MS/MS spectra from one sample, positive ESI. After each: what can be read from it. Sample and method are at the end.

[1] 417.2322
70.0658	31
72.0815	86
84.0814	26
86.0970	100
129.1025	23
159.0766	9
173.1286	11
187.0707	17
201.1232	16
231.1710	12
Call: Likely formula C18H32N4O7 ([M+H]+, ion C18H33N4O7+). Elutes at 2.2 min.
Peaks:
231.1710 = C11H23N2O3+ (loss of C7H10N2O4)
201.1232 = C9H17N2O3+
173.1286 = C8H17N2O2+
159.0766 = C6H11N2O3+
129.1025 = C6H13N2O+
86.0970 = C5H12N+
84.0814 = C5H10N+
72.0815 = C4H10N+
70.0658 = C4H8N+

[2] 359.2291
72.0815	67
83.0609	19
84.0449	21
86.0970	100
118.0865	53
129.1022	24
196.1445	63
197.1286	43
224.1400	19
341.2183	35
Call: Likely formula C16H30N4O5 ([M+H]+, ion C16H31N4O5+). Elutes at 1.9 min.
Structure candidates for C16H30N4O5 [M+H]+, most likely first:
Gln-Leu-Val, CC(C)CC(NC(=O)C(N)CCC(N)=O)C(=O)NC(C(=O)O)C(C)C 0.12
Gln-Ile-Val, CCC(C)C(NC(=O)C(N)CCC(N)=O)C(=O)NC(C(=O)O)C(C)C 0.08
not listed 0.80
Peaks:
341.2183 = C16H29N4O4+ (loss of H2O)
224.1400 = C11H18N3O2+ (loss of C5H13NO3)
197.1286 = C10H17N2O2+ (loss of C6H14N2O3)
196.1445 = C10H18N3O+ (loss of C6H13NO4)
129.1022 = C6H13N2O+
118.0865 = C5H12NO2+
86.0970 = C5H12N+
84.0449 = C4H6NO+
83.0609 = C4H7N2+
72.0815 = C4H10N+

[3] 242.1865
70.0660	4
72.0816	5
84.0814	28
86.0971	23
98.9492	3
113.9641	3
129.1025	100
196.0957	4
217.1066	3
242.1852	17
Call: Ion formula C12H24N3O2+; adduct and structure open. Likely class: Carboxylic acids and derivatives. Elutes at 1.2 min.
Structure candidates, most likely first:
isoleucyl-lysine, CCC(C)C(N)C(=O)NC(CCCCN)C(=O)O as [M+H-H2O]+ 0.09
3-(4-aminobutyl)-6-(2-methylpropyl)piperazine-2,5-dione, CC(C)CC1NC(=O)C(CCCCN)NC1=O as [M+H]+ 0.08
not listed 0.83
Peaks:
242.1852 = C12H24N3O2+ (precursor)
129.1025 = C6H13N2O+ (loss of C6H11NO)
86.0971 = C5H12N+ (loss of C7H12N2O2)
84.0814 = C5H10N+ (loss of C7H14N2O2)
72.0816 = C4H10N+ (loss of C8H14N2O2)
70.0660 = C4H8N+ (loss of C8H16N2O2)

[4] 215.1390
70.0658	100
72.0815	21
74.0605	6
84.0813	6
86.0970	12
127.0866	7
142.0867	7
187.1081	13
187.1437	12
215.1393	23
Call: Ion formula C10H19N2O3+; adduct and structure open. Elutes at 2.0 min.
Peaks:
215.1393 = C10H19N2O3+ (precursor)
187.1437 = C9H19N2O2+ (loss of CO)
187.1081 = C8H15N2O3+ (loss of C2H4)
142.0867 = C7H12NO2+ (loss of C3H7NO)
127.0866 = C6H11N2O+ (loss of C4H8O2)
86.0970 = C5H12N+ (loss of C5H7NO3)
84.0813 = C5H10N+ (loss of C5H9NO3)
74.0605 = C3H8NO+ (loss of C7H11NO2)
72.0815 = C4H10N+ (loss of C6H9NO3)
70.0658 = C4H8N+ (loss of C6H11NO3)

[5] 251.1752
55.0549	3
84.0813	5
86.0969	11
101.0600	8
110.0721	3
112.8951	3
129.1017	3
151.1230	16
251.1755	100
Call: Ion formula C14H23N2O2+; adduct and structure open. Elutes at 1.9 min.
Peaks:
251.1755 = C14H23N2O2+ (precursor)
151.1230 = C9H15N2+ (loss of C5H8O2)
129.1017 = C6H13N2O+ (loss of C8H10O)
101.0600 = C5H9O2+ (loss of C9H14N2)
86.0969 = C5H12N+ (loss of C9H11NO2)
84.0813 = C5H10N+ (loss of C9H13NO2)
55.0549 = C4H7+ (loss of C10H16N2O2)

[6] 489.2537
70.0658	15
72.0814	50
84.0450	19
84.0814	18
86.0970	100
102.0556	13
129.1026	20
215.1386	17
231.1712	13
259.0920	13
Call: Likely formula C21H36N4O9 ([M+H]+, ion C21H37N4O9+). Elutes at 2.3 min.
Peaks:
259.0920 = C10H15N2O6+
231.1712 = C11H23N2O3+
215.1386 = C10H19N2O3+
129.1026 = C6H13N2O+
102.0556 = C4H8NO2+
86.0970 = C5H12N+
84.0814 = C5H10N+
84.0450 = C4H6NO+
72.0814 = C4H10N+
70.0658 = C4H8N+

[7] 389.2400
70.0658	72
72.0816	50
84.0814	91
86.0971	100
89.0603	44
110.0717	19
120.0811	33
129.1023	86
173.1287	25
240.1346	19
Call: Likely formula C17H32N4O6 ([M+H]+, ion C17H33N4O6+). Likely class: Polypeptides. Elutes at 2.3 min.
Peaks:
240.1346 = C11H18N3O3+ (loss of C6H15NO3)
173.1287 = C8H17N2O2+
129.1023 = C6H13N2O+
120.0811 = C8H10N+
110.0717 = C5H8N3+
89.0603 = C4H9O2+
86.0971 = C5H12N+
84.0814 = C5H10N+
72.0816 = C4H10N+
70.0658 = C4H8N+

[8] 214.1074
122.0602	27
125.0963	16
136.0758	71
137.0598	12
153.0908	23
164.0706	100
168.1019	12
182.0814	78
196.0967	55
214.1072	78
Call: Likely formula C10H15NO4 ([M+H]+, ion C10H16NO4+). Elutes at 1.5 min.
Peaks:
214.1072 = C10H16NO4+ (precursor)
196.0967 = C10H14NO3+ (loss of H2O)
182.0814 = C9H12NO3+ (loss of CH4O)
168.1019 = C9H14NO2+ (loss of CH2O2)
164.0706 = C9H10NO2+ (loss of CH6O2)
153.0908 = C9H13O2+ (loss of CH3NO2)
137.0598 = C8H9O2+ (loss of C2H7NO2)
136.0758 = C8H10NO+ (loss of C2H6O3)
125.0963 = C8H13O+ (loss of C2H3NO3)
122.0602 = C7H8NO+ (loss of C3H8O3)

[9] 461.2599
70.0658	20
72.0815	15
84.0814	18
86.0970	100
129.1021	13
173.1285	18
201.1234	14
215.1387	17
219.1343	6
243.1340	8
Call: Likely formula C20H36N4O8 ([M+H]+, ion C20H37N4O8+). Elutes at 2.2 min.
Peaks:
243.1340 = C11H19N2O4+
219.1343 = C9H19N2O4+
215.1387 = C10H19N2O3+
201.1234 = C9H17N2O3+
173.1285 = C8H17N2O2+
129.1021 = C6H13N2O+
86.0970 = C5H12N+
84.0814 = C5H10N+
72.0815 = C4H10N+
70.0658 = C4H8N+

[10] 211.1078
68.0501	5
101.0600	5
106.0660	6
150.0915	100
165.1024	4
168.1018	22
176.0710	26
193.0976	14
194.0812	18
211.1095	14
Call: Likely formula C10H14N2O3 ([M+H]+, ion C10H15N2O3+). Elutes at 1.8 min.
Structure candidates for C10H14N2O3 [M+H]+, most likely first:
NC(=O)c1ccn(CCCCC(=O)O)c1 (in silico) 0.10
not listed 0.90
Peaks:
211.1095 = C10H15N2O3+ (precursor)
194.0812 = C10H12NO3+ (loss of NH3)
193.0976 = C10H13N2O2+ (loss of H2O)
176.0710 = C10H10NO2+ (loss of H2O + NH3)
168.1018 = C9H14NO2+ (loss of HNCO)
165.1024 = C9H13N2O+ (loss of CH2O2)
150.0915 = C9H12NO+ (loss of CH3NO2)
106.0660 = C7H8N+ (loss of C3H7NO3)
101.0600 = C5H9O2+ (loss of C5H6N2O)
68.0501 = C4H6N+ (loss of C6H9NO3)

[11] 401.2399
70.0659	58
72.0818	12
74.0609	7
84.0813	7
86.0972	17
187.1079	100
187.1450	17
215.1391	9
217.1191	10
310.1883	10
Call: Likely formula C18H32N4O6 ([M+H]+, ion C18H33N4O6+). Likely class: Polypeptides. Elutes at 1.2 min.
Structure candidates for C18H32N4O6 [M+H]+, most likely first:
CCC(C)C(NC(=O)C(N)C(C)O)C(=O)N1CCCC1C(=O)NC(C)C(=O)O (in silico) 0.08
CC(C)CC(NC(=O)C(N)C(C)O)C(=O)N1CCCC1C(=O)NC(C)C(=O)O (in silico) 0.06
not listed 0.86
Peaks:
310.1883 = C16H26N2O4+•
217.1191 = C9H17N2O4+ (loss of C9H16N2O2)
215.1391 = C10H19N2O3+ (loss of C8H14N2O3)
187.1450 = C9H19N2O2+
187.1079 = C8H15N2O3+
86.0972 = C5H12N+
84.0813 = C5H10N+
74.0609 = C3H8NO+
72.0818 = C4H10N+
70.0659 = C4H8N+

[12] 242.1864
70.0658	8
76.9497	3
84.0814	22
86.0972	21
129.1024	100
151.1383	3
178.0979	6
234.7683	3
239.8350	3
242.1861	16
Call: Ion formula C12H24N3O2+; adduct and structure open. Elutes at 1.6 min.
Structure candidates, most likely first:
isoleucyl-lysine, CCC(C)C(N)C(=O)NC(CCCCN)C(=O)O as [M+H-H2O]+ 0.09
3-(4-aminobutyl)-6-(2-methylpropyl)piperazine-2,5-dione, CC(C)CC1NC(=O)C(CCCCN)NC1=O as [M+H]+ 0.08
not listed 0.83
Peaks:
242.1861 = C12H24N3O2+ (precursor)
129.1024 = C6H13N2O+ (loss of C6H11NO)
86.0972 = C5H12N+ (loss of C7H12N2O2)
84.0814 = C5H10N+ (loss of C7H14N2O2)
70.0658 = C4H8N+ (loss of C8H16N2O2)

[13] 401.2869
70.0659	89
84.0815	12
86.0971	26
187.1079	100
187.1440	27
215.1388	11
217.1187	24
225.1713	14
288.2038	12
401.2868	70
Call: Likely formula C18H36N6O4 ([M+H]+, ion C18H37N6O4+). Likely class: Polypeptides. Elutes at 1.2 min.
Peaks:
401.2868 = C18H37N6O4+ (precursor)
288.2038 = C12H26N5O3+ (loss of C6H11NO)
225.1713 = C11H21N4O+ (loss of C7H16N2O3)
217.1187 = C9H17N2O4+ (loss of C9H20N4)
215.1388 = C10H19N2O3+ (loss of C8H18N4O)
187.1440 = C9H19N2O2+
187.1079 = C8H15N2O3+
86.0971 = C5H12N+
84.0815 = C5H10N+
70.0659 = C4H8N+

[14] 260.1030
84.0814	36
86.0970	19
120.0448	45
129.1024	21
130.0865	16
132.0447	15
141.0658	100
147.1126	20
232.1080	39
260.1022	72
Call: Formula C13H13N3O3 ([M+H]+), rings plus double bonds: 9. No structure assigned. Elutes at 1.4 min.
Peaks:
260.1022 = C13H14N3O3+ (precursor)
232.1080 = C12H14N3O2+ (loss of CO)
141.0658 = C6H9N2O2+ (loss of C7H5NO)
132.0447 = C8H6NO+ (loss of C5H8N2O2)
120.0448 = C7H6NO+ (loss of C6H8N2O2)
84.0814 = C5H10N+ (loss of C8H4N2O3)

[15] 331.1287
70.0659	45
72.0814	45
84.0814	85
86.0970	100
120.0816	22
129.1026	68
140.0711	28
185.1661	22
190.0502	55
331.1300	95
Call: Ion formula probably C17H19N2O5+. Another ion of the same compound would help confirm this. Elutes at 2.2 min.
Peaks:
331.1300 = C17H19N2O5+ (precursor)
190.0502 = C10H8NO3+ (loss of C7H11NO2)
140.0711 = C7H10NO2+ (loss of C10H9NO3)
129.1026 = C6H13N2O+
120.0816 = C8H10N+
86.0970 = C5H12N+
84.0814 = C5H10N+
72.0814 = C4H10N+
70.0659 = C4H8N+

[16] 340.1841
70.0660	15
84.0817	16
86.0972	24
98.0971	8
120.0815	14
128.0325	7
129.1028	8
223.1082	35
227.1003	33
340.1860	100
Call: Likely formula C14H27N3O5 ([M+Na]+, ion C14H27N3NaO5+). Elutes at 1.9 min.
Peaks:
340.1860 = C14H27N3NaO5+ (precursor)
227.1003 = C8H16N2NaO4+ (loss of C6H11NO)
223.1082 = C11H15N2O3+ (loss of C3H12NNaO2)
129.1028 = C6H13N2O+
128.0325 = C3H7NNaO3+
120.0815 = C8H10N+
98.0971 = C6H12N+
86.0972 = C5H12N+
84.0817 = C5H10N+
70.0660 = C4H8N+

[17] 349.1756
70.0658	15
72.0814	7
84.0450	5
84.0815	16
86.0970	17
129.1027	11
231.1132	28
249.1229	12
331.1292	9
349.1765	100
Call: Ion formula C18H25N2O5+; adduct and structure open. Elutes at 2.1 min.
Peaks:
349.1765 = C18H25N2O5+ (precursor)
249.1229 = C13H17N2O3+ (loss of C5H8O2)
231.1132 = C13H15N2O2+ (loss of C5H10O3)
129.1027 = C6H13N2O+
86.0970 = C5H12N+
84.0815 = C5H10N+
84.0450 = C4H6NO+
72.0814 = C4H10N+
70.0658 = C4H8N+

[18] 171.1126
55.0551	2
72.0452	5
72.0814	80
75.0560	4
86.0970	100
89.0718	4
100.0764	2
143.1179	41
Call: Ion formula C8H15N2O2+; adduct and structure open. Elutes at 2.0 min.
Structure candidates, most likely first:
Gly-Ile, CCC(C)C(NC(=O)CN)C(=O)O as [M+H-H2O]+ 0.30
CCC(C)C1NC(=O)CNC1=O as [M+H]+ 0.07
Gly-Leu, CC(C)CC(NC(=O)CN)C(=O)O as [M+H-H2O]+ 0.03
not listed 0.60
Peaks:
143.1179 = C7H15N2O+ (loss of CO)
89.0718 = C3H9N2O+ (loss of C5H6O)
86.0970 = C5H12N+ (loss of C3H3NO2)
72.0814 = C4H10N+ (loss of C4H5NO2)
72.0452 = C3H6NO+ (loss of C5H9NO)

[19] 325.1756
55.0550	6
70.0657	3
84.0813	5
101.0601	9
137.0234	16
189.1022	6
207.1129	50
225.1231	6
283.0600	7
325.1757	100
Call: Ion formula probably C16H25N2O5+. Elutes at 2.0 min.
Peaks:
325.1757 = C16H25N2O5+ (precursor)
225.1231 = C11H17N2O3+ (loss of C5H8O2)
207.1129 = C11H15N2O2+ (loss of C5H10O3)
189.1022 = C11H13N2O+ (loss of C5H12O4)
137.0234 = C7H5O3+ (loss of C9H20N2O2)
101.0601 = C5H9O2+
84.0813 = C5H10N+
70.0657 = C4H8N+
55.0550 = C4H7+

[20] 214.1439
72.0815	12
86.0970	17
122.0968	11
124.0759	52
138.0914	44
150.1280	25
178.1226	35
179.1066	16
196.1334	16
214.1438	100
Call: Ion formula C11H20NO3+; adduct and structure open. Elutes at 2.3 min.
Peaks:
214.1438 = C11H20NO3+ (precursor)
196.1334 = C11H18NO2+ (loss of H2O)
179.1066 = C11H15O2+ (loss of H2O + NH3)
178.1226 = C11H16NO+ (loss of 2 H2O)
150.1280 = C10H16N+ (loss of CH2O2 + H2O)
138.0914 = C8H12NO+ (loss of C3H8O2)
124.0759 = C7H10NO+ (loss of C4H10O2)
122.0968 = C8H12N+ (loss of C3H8O3)
86.0970 = C5H12N+ (loss of C6H8O3)
72.0815 = C4H10N+ (loss of C7H10O3)

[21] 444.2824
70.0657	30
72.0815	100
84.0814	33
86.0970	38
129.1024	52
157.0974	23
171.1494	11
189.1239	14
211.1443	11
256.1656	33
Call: Likely formula C20H37N5O6 ([M+H]+, ion C20H38N5O6+). Likely class: Carboxylic acids and derivatives. Elutes at 2.1 min.
Structure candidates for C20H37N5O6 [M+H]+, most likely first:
CC(NC(=O)C(NC(=O)C(NC(=O)C(NC(=O)CN)C(C)C)C(C)C)C(C)C)C(=O)O (in silico) 0.12
CC(NC(=O)C(NC(=O)C(NC(=O)CN)C(C)C)C(C)C)C(=O)NC(C(=O)O)C(C)C (in silico) 0.03
not listed 0.85
Peaks:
256.1656 = C12H22N3O3+ (loss of C8H16N2O3)
211.1443 = C11H19N2O2+
189.1239 = C8H17N2O3+
171.1494 = C9H19N2O+
157.0974 = C7H13N2O2+
129.1024 = C6H13N2O+
86.0970 = C5H12N+
84.0814 = C5H10N+
72.0815 = C4H10N+
70.0657 = C4H8N+

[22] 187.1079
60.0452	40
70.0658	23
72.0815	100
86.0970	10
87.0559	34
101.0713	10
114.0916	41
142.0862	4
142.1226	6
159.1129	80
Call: Ion formula C8H15N2O3+; adduct and structure open. Elutes at 1.9 min.
Peaks:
159.1129 = C7H15N2O2+ (loss of CO)
142.0862 = C7H12NO2+ (loss of CH3NO)
114.0916 = C6H12NO+ (loss of C2H3NO2)
101.0713 = C4H9N2O+ (loss of C4H6O2)
87.0559 = C3H7N2O+ (loss of C5H8O2)
86.0970 = C5H12N+ (loss of C3H3NO3)
72.0815 = C4H10N+ (loss of C4H5NO3)
70.0658 = C4H8N+ (loss of C4H7NO3)
60.0452 = C2H6NO+ (loss of C6H9NO2)

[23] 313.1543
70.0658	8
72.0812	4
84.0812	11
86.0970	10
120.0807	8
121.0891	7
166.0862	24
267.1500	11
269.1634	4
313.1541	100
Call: Likely formula C18H20N2O3 ([M+H]+, ion C18H21N2O3+). Elutes at 2.4 min.
Structure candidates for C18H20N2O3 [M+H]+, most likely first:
Phe-Phe, NC(Cc1ccccc1)C(=O)NC(Cc1ccccc1)C(=O)O 0.23
not listed 0.77
Peaks:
313.1541 = C18H21N2O3+ (precursor)
267.1500 = C17H19N2O+ (loss of CH2O2)
166.0862 = C9H12NO2+ (loss of C9H9NO)
121.0891 = C8H11N+•
120.0807 = C8H10N+ (loss of C10H11NO3)
86.0970 = C5H12N+
84.0812 = C5H10N+
72.0812 = C4H10N+
70.0658 = C4H8N+

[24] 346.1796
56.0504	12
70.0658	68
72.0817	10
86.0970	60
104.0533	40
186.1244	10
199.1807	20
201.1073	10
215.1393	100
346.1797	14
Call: Likely formula C15H27N3O4S ([M+H]+, ion C15H28N3O4S+). Elutes at 1.8 min.
Structure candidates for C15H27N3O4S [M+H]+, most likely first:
Met-Pro-Val, CSCCC(N)C(=O)N1CCCC1C(=O)NC(C(=O)O)C(C)C 0.32
not listed 0.68
Peaks:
346.1797 = C15H28N3O4S+ (precursor)
215.1393 = C10H19N2O3+ (loss of C5H9NOS)
199.1807 = C11H23N2O+ (loss of C4H5NO3S)
186.1244 = C8H16N3O2+ (loss of C7H12O2S)
104.0533 = C4H10NS+
86.0970 = C5H12N+
72.0817 = C4H10N+
70.0658 = C4H8N+
56.0504 = C3H6N+

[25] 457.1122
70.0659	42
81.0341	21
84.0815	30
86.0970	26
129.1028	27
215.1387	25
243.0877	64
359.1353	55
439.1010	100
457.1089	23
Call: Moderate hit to flavin mononucleotide, Cc1cc2nc3c(=O)[nH]c(=O)nc-3n(CC(O)C(O)C(O)COP(=O)(O)O)c2cc1C; C17H21N4O9P as [M+H]+. The formula is firmer than the structure. Elutes at 2.1 min.
Peaks:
457.1089 = C17H22N4O9P+ (precursor)
439.1010 = C17H20N4O8P+ (loss of H2O)
359.1353 = C17H19N4O5+ (loss of H3PO4)
84.0815 = C5H10N+
81.0341 = C5H5O+
70.0659 = C4H8N+

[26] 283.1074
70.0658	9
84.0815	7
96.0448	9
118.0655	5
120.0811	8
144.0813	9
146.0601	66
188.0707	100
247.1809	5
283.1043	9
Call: Ion formula C16H15N2O3+; adduct and structure open. Elutes at 2.2 min.
Structure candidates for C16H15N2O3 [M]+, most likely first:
O=C(O)C(Cc1c[nH]c2ccccc12)[n+]1cccc(O)c1 (in silico) 0.23
not listed 0.77
Peaks:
188.0707 = C11H10NO2+ (loss of C5H5NO)
146.0601 = C9H8NO+ (loss of C7H7NO2)
144.0813 = C10H10N+ (loss of C6H5NO3)
120.0811 = C8H10N+ (loss of C8H5NO3)
118.0655 = C8H8N+ (loss of C8H7NO3)
96.0448 = C5H6NO+ (loss of C11H9NO2)
70.0658 = C4H8N+

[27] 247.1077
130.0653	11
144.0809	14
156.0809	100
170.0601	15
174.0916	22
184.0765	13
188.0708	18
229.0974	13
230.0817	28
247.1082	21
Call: Likely formula C13H14N2O3 ([M+H]+, ion C13H15N2O3+). Elutes at 1.3 min.
Structure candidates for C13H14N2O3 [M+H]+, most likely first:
O=C(O)C1Cc2c([nH]c3ccccc23)C(CO)N1 0.43
2-amino-5-(1H-indol-3-yl)-4-oxopentanoic acid, NC(CC(=O)Cc1c[nH]c2ccccc12)C(=O)O 0.04
not listed 0.53
Peaks:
247.1082 = C13H15N2O3+ (precursor)
230.0817 = C13H12NO3+ (loss of NH3)
229.0974 = C13H13N2O2+ (loss of H2O)
188.0708 = C11H10NO2+ (loss of C2H5NO)
184.0765 = C12H10NO+ (loss of CH5NO2)
174.0916 = C11H12NO+ (loss of C2H3NO2)
170.0601 = C11H8NO+ (loss of C2H7NO2)
156.0809 = C11H10N+ (loss of C2H5NO3)
144.0809 = C10H10N+ (loss of C3H5NO3)
130.0653 = C9H8N+ (loss of C4H7NO3)

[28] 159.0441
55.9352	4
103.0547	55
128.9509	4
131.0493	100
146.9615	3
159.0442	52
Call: Ion formula C10H7O2+; adduct and structure open. Elutes at 2.2 min.
Peaks:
159.0442 = C10H7O2+ (precursor)
131.0493 = C9H7O+ (loss of CO)
103.0547 = C8H7+ (loss of C2O2)

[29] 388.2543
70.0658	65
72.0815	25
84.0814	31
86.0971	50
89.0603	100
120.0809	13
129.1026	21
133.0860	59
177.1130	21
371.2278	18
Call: Ion formula C16H38NO9+; adduct and structure open. Elutes at 2.4 min.
Peaks:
371.2278 = C16H35O9+ (loss of NH3)
177.1130 = C8H17O4+
133.0860 = C6H13O3+
89.0603 = C4H9O2+

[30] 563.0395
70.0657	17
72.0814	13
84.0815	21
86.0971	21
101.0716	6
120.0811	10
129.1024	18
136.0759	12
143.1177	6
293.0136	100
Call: The ion is best explained as C21H15BrF3N8O3+. Elutes at 2.4 min.
Peaks:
136.0759 = C8H10NO+
120.0811 = C8H10N+
101.0716 = C4H9N2O+
84.0815 = C5H10N+
72.0814 = C4H10N+
70.0657 = C4H8N+

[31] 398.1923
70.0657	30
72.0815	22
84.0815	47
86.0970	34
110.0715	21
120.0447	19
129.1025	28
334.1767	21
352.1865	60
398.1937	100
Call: Ion formula probably C18H28N3O7+. Elutes at 2.1 min.
Peaks:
398.1937 = C18H28N3O7+ (precursor)
352.1865 = C17H26N3O5+ (loss of CH2O2)
334.1767 = C17H24N3O4+ (loss of CH2O2 + H2O)
129.1025 = C6H13N2O+
120.0447 = C7H6NO+
110.0715 = C5H8N3+
86.0970 = C5H12N+
84.0815 = C5H10N+
72.0815 = C4H10N+
70.0657 = C4H8N+

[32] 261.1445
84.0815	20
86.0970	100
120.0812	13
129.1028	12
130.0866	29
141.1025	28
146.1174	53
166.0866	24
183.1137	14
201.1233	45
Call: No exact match. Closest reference: aspartylleucine, CC(C)CC(NC(=O)C(N)CC(=O)O)C(=O)O ([M+H]+ 247.1288), shifted by +14.0157 (+CH2). Formula C11H20N2O5, [M+H]+. The scaffold is a hypothesis. Elutes at 1.9 min.
Peaks:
201.1233 = C9H17N2O3+ (loss of C2H4O2)
183.1137 = C9H15N2O2+ (loss of C2H6O3)
166.0866 = C9H12NO2+ (loss of C2H9NO3)
146.1174 = C7H16NO2+ (loss of C4H5NO3)
141.1025 = C7H13N2O+ (loss of C4H8O4)
130.0866 = C6H12NO2+ (loss of C5H9NO3)
129.1028 = C6H13N2O+ (loss of C5H8O4)
120.0812 = C8H10N+ (loss of C3H11NO5)
86.0970 = C5H12N+ (loss of C6H9NO5)
84.0815 = C5H10N+ (loss of C6H11NO5)

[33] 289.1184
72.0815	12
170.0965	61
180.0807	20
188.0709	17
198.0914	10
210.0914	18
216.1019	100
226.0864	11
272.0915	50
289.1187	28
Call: Likely formula C15H16N2O4 ([M+H]+, ion C15H17N2O4+). Elutes at 2.1 min.
Structure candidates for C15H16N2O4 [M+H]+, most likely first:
O=C(O)CCC1NC(C(=O)O)Cc2c1[nH]c1ccccc21 0.27
not listed 0.73
Peaks:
289.1187 = C15H17N2O4+ (precursor)
272.0915 = C15H14NO4+ (loss of NH3)
226.0864 = C14H12NO2+ (loss of CH5NO2)
216.1019 = C13H14NO2+ (loss of C2H3NO2)
210.0914 = C14H12NO+ (loss of CH5NO3)
198.0914 = C13H12NO+ (loss of C2H5NO3)
188.0709 = C11H10NO2+ (loss of C4H7NO2)
180.0807 = C13H10N+ (loss of C2H7NO4)
170.0965 = C12H12N+ (loss of C3H5NO4)
72.0815 = C4H10N+

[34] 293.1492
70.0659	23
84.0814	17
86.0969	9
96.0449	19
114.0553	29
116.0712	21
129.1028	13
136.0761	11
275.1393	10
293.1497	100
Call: Ion formula probably C15H21N2O4+. Elutes at 1.2 min.
Peaks:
293.1497 = C15H21N2O4+ (precursor)
275.1393 = C15H19N2O3+ (loss of H2O)
136.0761 = C8H10NO+ (loss of C7H11NO3)
129.1028 = C6H13N2O+ (loss of C9H8O3)
116.0712 = C5H10NO2+ (loss of C10H11NO2)
114.0553 = C5H8NO2+ (loss of C10H13NO2)
96.0449 = C5H6NO+ (loss of C10H15NO3)
86.0969 = C5H12N+
84.0814 = C5H10N+
70.0659 = C4H8N+

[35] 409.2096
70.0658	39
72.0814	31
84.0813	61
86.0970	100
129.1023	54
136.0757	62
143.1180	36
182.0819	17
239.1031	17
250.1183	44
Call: Likely formula C19H28N4O6 ([M+H]+, ion C19H29N4O6+). Elutes at 2.2 min.
Peaks:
250.1183 = C12H16N3O3+ (loss of C7H13NO3)
239.1031 = C11H15N2O4+ (loss of C8H14N2O2)
182.0819 = C9H12NO3+
143.1180 = C7H15N2O+
136.0757 = C8H10NO+
129.1023 = C6H13N2O+
86.0970 = C5H12N+
84.0813 = C5H10N+
72.0814 = C4H10N+
70.0658 = C4H8N+

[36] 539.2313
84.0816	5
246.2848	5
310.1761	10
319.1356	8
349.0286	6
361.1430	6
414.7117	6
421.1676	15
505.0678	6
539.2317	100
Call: Unassigned. Elutes at 1.2 min.

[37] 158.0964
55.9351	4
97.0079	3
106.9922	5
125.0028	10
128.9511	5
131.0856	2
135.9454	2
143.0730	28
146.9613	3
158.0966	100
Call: Ion formula C11H12N+; adduct and structure open. May be an in-source fragment. Elutes at 1.7 min.
Peaks:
158.0966 = C11H12N+ (precursor)
143.0730 = C10H9N+•
131.0856 = C10H11+ (loss of HCN)

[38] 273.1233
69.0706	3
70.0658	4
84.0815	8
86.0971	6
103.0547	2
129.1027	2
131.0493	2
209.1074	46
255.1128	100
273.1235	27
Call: Likely formula C15H16N2O3 ([M+H]+, ion C15H17N2O3+). Elutes at 2.3 min.
Peaks:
273.1235 = C15H17N2O3+ (precursor)
255.1128 = C15H15N2O2+ (loss of H2O)
209.1074 = C14H13N2+ (loss of CH2O2 + H2O)
86.0971 = C5H12N+ (loss of C10H5NO3)
84.0815 = C5H10N+ (loss of C10H7NO3)

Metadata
Organism: Homo sapiens
Instrument: Q Exactive
Time: visit T2
Method: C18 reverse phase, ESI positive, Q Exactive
Material: feces
Treatment: anti-inflammatory diet
Clinical group: rheumatoid arthritis
Extract: methanol-water (1:1)
Study: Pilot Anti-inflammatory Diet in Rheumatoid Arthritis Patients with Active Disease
